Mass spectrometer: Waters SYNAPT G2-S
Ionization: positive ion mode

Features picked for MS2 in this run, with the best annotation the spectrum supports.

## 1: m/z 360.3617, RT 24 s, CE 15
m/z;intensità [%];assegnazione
360.3607;100;C25H46N+ (precursor)
305.0811;5;
297.0438;4;
286.1971;5;
269.3051;16;
268.2995;73;C18H38N+ loss of C7H8
268.2907;14;
193.1013;3;
162.8890;4;
117.0716;3;
ID: Ion formula C25H46N+; adduct and structure open.

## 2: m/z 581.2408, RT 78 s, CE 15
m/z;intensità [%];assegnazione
581.2393;68;C28H31F2N8O4+ (precursor)
526.1843;15;
526.1720;9;
525.1788;100;C24H23F2N8O4+ loss of C4H8
469.1182;21;C20H15F2N8O4+
393.0844;24;C17H10FN8O3+
337.0229;46;
239.0459;9;C10H8FN2O4+
203.7899;11;
147.1181;15;C8H16FO+
ID: The ion is best explained as C28H31F2N8O4+.

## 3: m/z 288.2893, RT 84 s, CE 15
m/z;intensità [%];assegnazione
288.2893;100;C17H38NO2+ (precursor)
282.0128;1;
270.2764;4;
246.1896;1;
184.1631;3;
161.1077;1;
155.0856;1;
154.0314;1;
135.0924;1;
106.0864;15;C4H12NO2+
ID: Ion formula C17H38NO2+; adduct and structure open.
Candidates for C17H34O2 [M+NH4]+, with the chance of each: 0.25 Methyl hexadecanoate, CCCCCCCCCCCCCCCC(=O)OC; 0.12 FA 17:0, CCCCCCCCCCCCCCCCC(=O)O; 0.63 none of these

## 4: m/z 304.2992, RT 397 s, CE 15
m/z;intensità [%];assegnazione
304.3033;40;
304.2953;42;
269.7835;5;
261.1949;5;
245.1618;5;
232.1326;5;
221.8141;4;
213.2430;16;
213.2356;6;
212.2374;100;C14H30N+ loss of C7H8
ID: Ion formula C21H38N+; adduct and structure open. Likely class: Benzene and substituted derivatives.
